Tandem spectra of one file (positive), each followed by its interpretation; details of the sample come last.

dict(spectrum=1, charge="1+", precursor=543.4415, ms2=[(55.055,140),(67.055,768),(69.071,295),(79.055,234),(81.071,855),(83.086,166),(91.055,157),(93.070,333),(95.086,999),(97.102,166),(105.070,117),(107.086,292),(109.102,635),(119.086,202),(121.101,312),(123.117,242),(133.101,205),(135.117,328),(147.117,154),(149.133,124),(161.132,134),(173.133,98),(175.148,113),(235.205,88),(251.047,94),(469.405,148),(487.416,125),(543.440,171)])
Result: Likely formula C35H60O5 ([M+H-H2O]+, ion C35H59O4+). Confidence 0.93.

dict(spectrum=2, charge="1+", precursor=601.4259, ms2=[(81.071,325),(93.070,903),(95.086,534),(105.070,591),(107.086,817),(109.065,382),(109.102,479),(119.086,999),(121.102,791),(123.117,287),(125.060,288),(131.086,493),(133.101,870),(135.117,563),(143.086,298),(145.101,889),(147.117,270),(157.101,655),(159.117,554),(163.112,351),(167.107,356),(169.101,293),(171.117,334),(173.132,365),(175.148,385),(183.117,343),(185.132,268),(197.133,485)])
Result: Composition C40H57O4+; not identified further. Class: Prenol lipids. Confidence 1.00.

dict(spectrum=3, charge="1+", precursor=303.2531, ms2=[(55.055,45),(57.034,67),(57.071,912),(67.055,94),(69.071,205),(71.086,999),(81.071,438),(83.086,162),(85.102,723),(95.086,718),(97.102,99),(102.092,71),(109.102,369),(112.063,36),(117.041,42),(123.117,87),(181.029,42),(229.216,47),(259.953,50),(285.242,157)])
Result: [M+H]+ of MG 14:0, C17H34O4; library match, given at the level the spectrum supports.

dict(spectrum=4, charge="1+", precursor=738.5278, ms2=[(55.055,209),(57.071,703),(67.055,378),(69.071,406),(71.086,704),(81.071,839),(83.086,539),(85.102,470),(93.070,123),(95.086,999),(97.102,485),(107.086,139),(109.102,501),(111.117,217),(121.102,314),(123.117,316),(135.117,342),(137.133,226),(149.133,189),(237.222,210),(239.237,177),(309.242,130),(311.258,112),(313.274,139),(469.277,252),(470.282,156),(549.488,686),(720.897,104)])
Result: Level 3: PG 32:1 | C38H73O10P | [M+NH4]+.

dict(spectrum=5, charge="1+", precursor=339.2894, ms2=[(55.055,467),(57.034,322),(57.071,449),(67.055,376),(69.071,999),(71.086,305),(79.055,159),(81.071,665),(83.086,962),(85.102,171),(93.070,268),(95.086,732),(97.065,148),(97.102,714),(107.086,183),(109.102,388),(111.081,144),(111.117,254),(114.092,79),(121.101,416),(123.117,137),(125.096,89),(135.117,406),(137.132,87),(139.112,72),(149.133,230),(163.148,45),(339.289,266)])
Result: Likely formula C21H40O4 ([M+H-H2O]+, ion C21H39O3+). Confidence 0.98.

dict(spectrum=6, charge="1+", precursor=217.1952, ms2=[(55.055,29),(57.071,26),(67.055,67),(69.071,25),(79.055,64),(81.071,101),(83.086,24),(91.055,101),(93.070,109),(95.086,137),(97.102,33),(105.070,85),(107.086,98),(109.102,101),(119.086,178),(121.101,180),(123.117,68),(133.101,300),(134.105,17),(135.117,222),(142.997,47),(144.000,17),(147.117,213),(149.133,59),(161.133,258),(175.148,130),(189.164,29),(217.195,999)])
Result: Composition C16H25+; not identified further. Confidence 1.00.

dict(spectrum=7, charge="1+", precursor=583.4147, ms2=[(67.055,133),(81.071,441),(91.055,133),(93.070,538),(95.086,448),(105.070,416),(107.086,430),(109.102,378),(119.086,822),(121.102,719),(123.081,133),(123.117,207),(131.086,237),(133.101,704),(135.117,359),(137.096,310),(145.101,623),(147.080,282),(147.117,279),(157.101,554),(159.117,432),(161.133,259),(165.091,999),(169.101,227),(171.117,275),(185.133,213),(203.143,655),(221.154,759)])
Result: Composition C40H55O3+; not identified further. Confidence 0.99.

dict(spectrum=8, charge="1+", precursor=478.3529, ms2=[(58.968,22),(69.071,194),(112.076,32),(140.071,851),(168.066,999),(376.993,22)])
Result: Composition C28H48NO5+; not identified further. Confidence 0.90.

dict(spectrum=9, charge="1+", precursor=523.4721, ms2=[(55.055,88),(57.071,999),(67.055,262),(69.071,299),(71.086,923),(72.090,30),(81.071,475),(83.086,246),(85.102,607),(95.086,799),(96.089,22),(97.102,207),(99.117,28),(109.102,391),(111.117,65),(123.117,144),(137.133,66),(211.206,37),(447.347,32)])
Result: Composition C33H63O4+; not identified further. Confidence 1.00.

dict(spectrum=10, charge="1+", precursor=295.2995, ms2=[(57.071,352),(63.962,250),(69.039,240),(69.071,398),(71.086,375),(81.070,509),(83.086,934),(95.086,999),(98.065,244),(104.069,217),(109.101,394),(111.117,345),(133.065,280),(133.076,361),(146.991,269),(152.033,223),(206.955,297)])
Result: Composition C20H39O+; not identified further. Confidence 0.97.
Structure candidates for C20H38O [M+H]+, most likely first: phytenal, CC(=CC=O)CCCC(C)CCCC(C)CCCC(C)C, p=13%; CC(C)CCCC(C)C1CCC2C(CCO)CCCC12C, p=10%; 9R,10S-Epoxy-6Z-eicosene, CCCCCC=CCC1OC1CCCCCCCCCC, p=7%; other, p=70%

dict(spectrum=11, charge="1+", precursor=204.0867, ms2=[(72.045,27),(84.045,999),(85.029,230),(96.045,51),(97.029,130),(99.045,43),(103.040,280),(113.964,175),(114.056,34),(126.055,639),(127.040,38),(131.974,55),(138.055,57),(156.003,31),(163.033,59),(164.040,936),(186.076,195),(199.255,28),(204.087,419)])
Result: Composition C8H14NO5+; not identified further. Confidence 0.99.
Structure candidates, most likely first: CC1=NC2C(O1)OC(CO)C(O)C2O as [M+H]+, p=10%; N-acetylglucosamine, CC(=O)NC1C(O)OC(CO)C(O)C1O as [M+H-H2O]+, p=3%; other, p=87%

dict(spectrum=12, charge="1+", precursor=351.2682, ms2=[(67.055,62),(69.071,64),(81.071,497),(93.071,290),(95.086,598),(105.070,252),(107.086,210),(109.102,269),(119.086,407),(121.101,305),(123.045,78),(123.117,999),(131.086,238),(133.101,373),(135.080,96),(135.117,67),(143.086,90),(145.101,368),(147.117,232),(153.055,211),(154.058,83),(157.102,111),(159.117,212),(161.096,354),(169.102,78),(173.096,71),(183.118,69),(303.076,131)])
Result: Composition C25H35O+; not identified further. Class: Prenol lipids. Confidence 1.00.

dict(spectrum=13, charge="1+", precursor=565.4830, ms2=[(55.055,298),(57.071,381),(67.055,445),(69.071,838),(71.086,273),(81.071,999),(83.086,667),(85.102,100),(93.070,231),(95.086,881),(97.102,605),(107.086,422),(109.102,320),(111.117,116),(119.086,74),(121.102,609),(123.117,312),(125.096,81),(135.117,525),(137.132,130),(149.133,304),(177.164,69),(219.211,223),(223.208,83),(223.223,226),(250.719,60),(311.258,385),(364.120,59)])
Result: Likely formula C35H64O5 ([M+H]+, ion C35H65O5+). Class: Glycerolipids. Confidence 0.91.

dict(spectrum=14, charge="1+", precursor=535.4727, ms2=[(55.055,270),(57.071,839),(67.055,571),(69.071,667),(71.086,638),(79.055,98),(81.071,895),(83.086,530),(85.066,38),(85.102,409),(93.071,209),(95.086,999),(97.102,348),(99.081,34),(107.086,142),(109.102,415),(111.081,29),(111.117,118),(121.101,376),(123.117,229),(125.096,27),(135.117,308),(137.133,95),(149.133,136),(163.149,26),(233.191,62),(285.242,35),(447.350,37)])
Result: Composition C34H63O4+; not identified further. Confidence 1.00.

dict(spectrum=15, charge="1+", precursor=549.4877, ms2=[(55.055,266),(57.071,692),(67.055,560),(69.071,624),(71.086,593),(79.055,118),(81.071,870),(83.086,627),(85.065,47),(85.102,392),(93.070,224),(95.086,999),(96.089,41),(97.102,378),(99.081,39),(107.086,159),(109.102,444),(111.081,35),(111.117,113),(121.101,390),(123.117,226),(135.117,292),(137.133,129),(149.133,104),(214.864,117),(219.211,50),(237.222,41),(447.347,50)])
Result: Composition C35H65O4+; not identified further. Confidence 1.00.

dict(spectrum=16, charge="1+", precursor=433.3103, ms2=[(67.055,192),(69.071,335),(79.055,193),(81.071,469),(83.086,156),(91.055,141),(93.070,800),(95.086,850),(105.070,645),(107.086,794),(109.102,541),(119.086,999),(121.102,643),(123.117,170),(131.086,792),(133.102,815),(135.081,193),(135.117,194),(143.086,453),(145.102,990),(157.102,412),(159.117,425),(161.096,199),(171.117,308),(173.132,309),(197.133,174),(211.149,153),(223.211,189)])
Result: Composition C30H41O2+; not identified further. Confidence 0.99.

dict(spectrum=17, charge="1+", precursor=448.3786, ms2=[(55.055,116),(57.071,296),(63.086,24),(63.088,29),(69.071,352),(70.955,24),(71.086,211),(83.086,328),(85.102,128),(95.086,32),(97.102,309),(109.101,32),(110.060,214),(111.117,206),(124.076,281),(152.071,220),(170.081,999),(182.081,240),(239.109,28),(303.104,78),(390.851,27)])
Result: Composition C28H50NO3+; not identified further. Confidence 0.95.

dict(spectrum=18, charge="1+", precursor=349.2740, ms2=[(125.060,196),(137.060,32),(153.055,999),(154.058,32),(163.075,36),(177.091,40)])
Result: Likely formula C22H36O3 ([M+H]+, ion C22H37O3+). Confidence 0.98.
Structure candidates for C22H36O3 [M+H]+, most likely first: CCCCCCCCCCCCCCCC1=CC(=O)C=C(OC)C1=O, p=48%; CCCCCCCCCCCCCCCC1=CC(=O)C(C)=C(O)C1=O (in silico), p=3%; other, p=49%

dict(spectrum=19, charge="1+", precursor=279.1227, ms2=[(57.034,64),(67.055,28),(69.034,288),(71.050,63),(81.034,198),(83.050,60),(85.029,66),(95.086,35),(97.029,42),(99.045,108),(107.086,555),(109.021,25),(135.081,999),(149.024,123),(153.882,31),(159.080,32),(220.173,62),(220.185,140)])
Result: Composition C15H19O5+; not identified further. Confidence 0.99.

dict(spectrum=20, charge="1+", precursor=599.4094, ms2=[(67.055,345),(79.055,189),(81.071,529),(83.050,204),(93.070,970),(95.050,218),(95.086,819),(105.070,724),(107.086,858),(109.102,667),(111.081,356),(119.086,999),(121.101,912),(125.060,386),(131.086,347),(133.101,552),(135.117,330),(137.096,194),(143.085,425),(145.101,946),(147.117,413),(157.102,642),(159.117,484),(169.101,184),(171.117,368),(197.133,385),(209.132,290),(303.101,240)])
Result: Composition C40H55O4+; not identified further. Class: Prenol lipids. Confidence 0.94.
